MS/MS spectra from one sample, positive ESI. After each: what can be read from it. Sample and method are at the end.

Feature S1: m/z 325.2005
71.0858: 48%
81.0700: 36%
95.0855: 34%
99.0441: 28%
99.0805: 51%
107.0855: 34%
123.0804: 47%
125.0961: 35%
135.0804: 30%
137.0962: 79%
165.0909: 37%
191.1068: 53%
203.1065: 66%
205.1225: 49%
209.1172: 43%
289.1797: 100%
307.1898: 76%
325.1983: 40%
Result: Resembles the [M+H-2H2O]+ spectrum of FA 18:2;O3 (m/z 293.2111); the precursor differs by +O2. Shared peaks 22, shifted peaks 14. Ion formula C18H29O5+. Treat the relationship as a lead only. Eluted at 3.4 min.
Annotated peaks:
  81.0700: C6H9+
  95.0855: C7H11+
  99.0441: C5H7O2+
  107.0855: C8H11+
  123.0804: C8H11O+
  125.0961: C8H13O+
  135.0804: C9H11O+
  137.0962: C9H13O+
  165.0909: C10H13O2+
  191.1068: C12H15O2+
  205.1225: C13H17O2+
  289.1797: C18H25O3+ (loss of 2 H2O)
  307.1898: C18H27O4+ (loss of H2O)
  325.1983: precursor

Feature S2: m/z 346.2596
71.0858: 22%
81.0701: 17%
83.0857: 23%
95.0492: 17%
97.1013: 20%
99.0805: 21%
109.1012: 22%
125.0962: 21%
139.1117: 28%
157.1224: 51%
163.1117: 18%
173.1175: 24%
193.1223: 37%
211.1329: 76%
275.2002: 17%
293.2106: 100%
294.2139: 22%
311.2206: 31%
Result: Ion C18H36NO5+, likely [M+NH4]+ of C18H32O5; structure open. Eluted at 3.1 min.
Annotated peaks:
  71.0858: C5H11+
  81.0701: C6H9+
  83.0857: C6H11+
  95.0492: C6H7O+
  97.1013: C7H13+
  99.0805: C6H11O+
  109.1012: C8H13+
  125.0962: C8H13O+
  139.1117: C9H15O+
  157.1224: C9H17O2+
  163.1117: C11H15O+
  173.1175: C9H17O3+
  275.2002: C18H27O2+ (loss of H9NO3)
  293.2106: C18H29O3+ (loss of 2 H2O + NH3)
  311.2206: C18H31O4+ (loss of H2O + NH3)

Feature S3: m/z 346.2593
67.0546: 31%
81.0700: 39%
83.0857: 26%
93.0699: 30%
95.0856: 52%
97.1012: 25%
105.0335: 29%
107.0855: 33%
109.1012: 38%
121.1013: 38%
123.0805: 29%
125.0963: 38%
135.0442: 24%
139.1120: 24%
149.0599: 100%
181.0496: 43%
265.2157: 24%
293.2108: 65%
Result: Ion C18H36NO5+, likely [M+NH4]+ of C18H32O5; structure open. Eluted at 3.4 min.
Annotated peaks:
  67.0546: C5H7+
  81.0700: C6H9+
  83.0857: C6H11+
  93.0699: C7H9+
  95.0856: C7H11+
  97.1012: C7H13+
  105.0335: C7H5O+
  107.0855: C8H11+
  109.1012: C8H13+
  121.1013: C9H13+
  123.0805: C8H11O+
  125.0963: C8H13O+
  135.0442: C8H7O2+
  139.1120: C9H15O+
  149.0599: C9H9O2+
  265.2157: C17H29O2+ (loss of CH7NO3)
  293.2108: C18H29O3+ (loss of 2 H2O + NH3)

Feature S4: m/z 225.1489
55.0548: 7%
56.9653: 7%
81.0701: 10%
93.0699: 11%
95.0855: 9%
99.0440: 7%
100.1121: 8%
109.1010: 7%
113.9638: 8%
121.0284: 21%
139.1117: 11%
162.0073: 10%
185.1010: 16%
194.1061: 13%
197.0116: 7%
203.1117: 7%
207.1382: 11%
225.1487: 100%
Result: Composition C13H21O3+; not identified further. Eluted at 3.3 min.
Annotated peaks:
  55.0548: C4H7+
  81.0701: C6H9+
  93.0699: C7H9+
  95.0855: C7H11+
  99.0440: C5H7O2+
  109.1010: C8H13+
  121.0284: C7H5O2+
  139.1117: C9H15O+ (loss of C4H6O2)
  207.1382: C13H19O2+ (loss of H2O)
  225.1487: precursor

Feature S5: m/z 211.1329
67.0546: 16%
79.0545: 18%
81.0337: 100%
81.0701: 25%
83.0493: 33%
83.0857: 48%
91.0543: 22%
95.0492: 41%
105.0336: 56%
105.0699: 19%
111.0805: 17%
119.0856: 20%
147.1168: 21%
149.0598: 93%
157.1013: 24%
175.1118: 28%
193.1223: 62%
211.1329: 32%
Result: Composition C12H19O3+; not identified further. Eluted at 3.1 min.
Annotated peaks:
  67.0546: C5H7+
  79.0545: C6H7+
  81.0337: C5H5O+
  81.0701: C6H9+
  83.0493: C5H7O+
  83.0857: C6H11+
  91.0543: C7H7+
  95.0492: C6H7O+
  105.0336: C7H5O+
  105.0699: C8H9+
  111.0805: C7H11O+
  119.0856: C9H11+ (loss of C3H8O3)
  147.1168: C11H15+ (loss of CH2O2 + H2O)
  149.0598: C9H9O2+ (loss of C3H10O)
  157.1013: C12H13+ (loss of 3 H2O)
  175.1118: C12H15O+ (loss of 2 H2O)
  193.1223: C12H17O2+ (loss of H2O)
  211.1329: precursor

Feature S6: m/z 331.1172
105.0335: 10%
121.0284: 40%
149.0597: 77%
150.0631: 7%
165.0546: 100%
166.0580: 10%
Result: Ion C18H19O6+, likely [M+H]+ of C18H18O6; structure open. Likely class: Benzene and substituted derivatives. Eluted at 3.3 min.
Structure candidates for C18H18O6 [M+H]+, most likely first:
  O=C(OCCOCCOC(=O)c1ccc(O)cc1)c1ccccc1 (in silico), p=0.15
  O=C(OCCOCCOC(=O)c1ccccc1O)c1ccccc1 (in silico), p=0.03
  something else, p=0.82
Annotated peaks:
  105.0335: C7H5O+
  121.0284: C7H5O2+
  149.0597: C9H9O2+
  165.0546: C9H9O3+

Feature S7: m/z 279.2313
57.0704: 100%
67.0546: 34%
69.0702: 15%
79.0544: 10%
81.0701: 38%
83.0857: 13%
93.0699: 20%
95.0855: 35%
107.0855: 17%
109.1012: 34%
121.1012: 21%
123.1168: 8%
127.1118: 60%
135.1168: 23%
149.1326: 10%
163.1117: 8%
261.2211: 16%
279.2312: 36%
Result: Composition C18H31O2+; not identified further. Eluted at 3.5 min.
Annotated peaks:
  57.0704: C4H9+
  67.0546: C5H7+
  69.0702: C5H9+
  79.0544: C6H7+
  81.0701: C6H9+
  83.0857: C6H11+
  93.0699: C7H9+
  95.0855: C7H11+
  107.0855: C8H11+
  109.1012: C8H13+
  121.1012: C9H13+
  123.1168: C9H15+
  127.1118: C8H15O+
  135.1168: C10H15+
  149.1326: C11H17+
  163.1117: C11H15O+
  261.2211: C18H29O+ (loss of H2O)
  279.2312: precursor

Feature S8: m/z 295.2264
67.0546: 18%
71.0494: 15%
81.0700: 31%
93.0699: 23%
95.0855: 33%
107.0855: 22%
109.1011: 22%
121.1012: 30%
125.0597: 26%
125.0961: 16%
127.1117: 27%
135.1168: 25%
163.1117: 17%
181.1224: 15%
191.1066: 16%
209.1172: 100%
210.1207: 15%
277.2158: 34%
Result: Composition C18H31O3+; not identified further. Eluted at 3.4 min.
Annotated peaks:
  67.0546: C5H7+
  71.0494: C4H7O+
  81.0700: C6H9+
  93.0699: C7H9+
  95.0855: C7H11+
  107.0855: C8H11+
  109.1011: C8H13+
  121.1012: C9H13+
  125.0597: C7H9O2+
  125.0961: C8H13O+
  127.1117: C8H15O+
  135.1168: C10H15+
  163.1117: C11H15O+
  181.1224: C11H17O2+
  209.1172: C12H17O3+ (loss of C6H14)
  277.2158: C18H29O2+ (loss of H2O)

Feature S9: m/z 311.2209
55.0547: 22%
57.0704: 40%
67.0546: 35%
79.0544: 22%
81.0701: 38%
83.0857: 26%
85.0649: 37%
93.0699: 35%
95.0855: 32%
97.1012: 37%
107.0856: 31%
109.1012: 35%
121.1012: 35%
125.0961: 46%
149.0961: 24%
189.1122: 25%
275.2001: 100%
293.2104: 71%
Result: Composition C18H31O4+; not identified further. Eluted at 3.4 min.
Annotated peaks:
  55.0547: C4H7+
  57.0704: C4H9+
  67.0546: C5H7+
  79.0544: C6H7+
  81.0701: C6H9+
  83.0857: C6H11+
  85.0649: C5H9O+
  93.0699: C7H9+
  95.0855: C7H11+
  97.1012: C7H13+
  107.0856: C8H11+
  109.1012: C8H13+
  121.1012: C9H13+
  125.0961: C8H13O+
  149.0961: C10H13O+
  189.1122: C9H17O4+
  275.2001: C18H27O2+ (loss of 2 H2O)
  293.2104: C18H29O3+ (loss of H2O)

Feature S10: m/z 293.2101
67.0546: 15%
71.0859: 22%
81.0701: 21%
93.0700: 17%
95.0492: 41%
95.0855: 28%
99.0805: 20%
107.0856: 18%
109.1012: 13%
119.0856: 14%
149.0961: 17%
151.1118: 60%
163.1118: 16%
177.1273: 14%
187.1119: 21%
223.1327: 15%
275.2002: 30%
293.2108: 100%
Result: Composition C18H29O3+; not identified further. Eluted at 3.2 min.
Annotated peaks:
  67.0546: C5H7+
  71.0859: C5H11+
  81.0701: C6H9+
  93.0700: C7H9+
  95.0492: C6H7O+
  95.0855: C7H11+
  99.0805: C6H11O+
  107.0856: C8H11+
  109.1012: C8H13+
  119.0856: C9H11+
  149.0961: C10H13O+
  151.1118: C10H15O+
  163.1118: C11H15O+
  177.1273: C12H17O+
  223.1327: C13H19O3+ (loss of C5H10)
  275.2002: C18H27O2+ (loss of H2O)
  293.2108: precursor

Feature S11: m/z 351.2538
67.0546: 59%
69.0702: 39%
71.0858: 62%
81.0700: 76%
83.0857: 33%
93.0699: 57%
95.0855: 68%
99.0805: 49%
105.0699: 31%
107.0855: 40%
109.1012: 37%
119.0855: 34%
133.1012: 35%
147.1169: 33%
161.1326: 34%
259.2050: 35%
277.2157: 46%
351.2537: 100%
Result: Composition C21H35O4+; not identified further. Eluted at 3.5 min.
Annotated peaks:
  67.0546: C5H7+
  69.0702: C5H9+
  71.0858: C5H11+
  81.0700: C6H9+
  83.0857: C6H11+
  93.0699: C7H9+
  95.0855: C7H11+
  99.0805: C6H11O+
  105.0699: C8H9+
  107.0855: C8H11+
  109.1012: C8H13+
  119.0855: C9H11+
  133.1012: C10H13+
  147.1169: C11H15+
  161.1326: C12H17+
  259.2050: C18H27O+ (loss of C3H8O3)
  277.2157: C18H29O2+ (loss of C3H6O2)
  351.2537: precursor

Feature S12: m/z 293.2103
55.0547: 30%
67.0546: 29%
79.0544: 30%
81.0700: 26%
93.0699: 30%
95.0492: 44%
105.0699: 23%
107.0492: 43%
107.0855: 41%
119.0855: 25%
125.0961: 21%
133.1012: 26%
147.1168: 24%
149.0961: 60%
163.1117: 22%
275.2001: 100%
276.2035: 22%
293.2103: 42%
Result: Composition C18H29O3+; not identified further. Likely class: Fatty Acyls. Eluted at 3.4 min.
Annotated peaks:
  55.0547: C4H7+
  67.0546: C5H7+
  79.0544: C6H7+
  81.0700: C6H9+
  93.0699: C7H9+
  95.0492: C6H7O+
  105.0699: C8H9+
  107.0492: C7H7O+
  107.0855: C8H11+
  119.0855: C9H11+
  125.0961: C8H13O+
  133.1012: C10H13+
  147.1168: C11H15+
  149.0961: C10H13O+
  163.1117: C11H15O+
  275.2001: C18H27O2+ (loss of H2O)
  293.2103: precursor

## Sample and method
Organism: Homo sapiens
Instrument: Q Exactive
This injection: extract: ethanol-water (9:1); method: C18 reverse phase, positive ESI, Q Exactive; material: colostrum
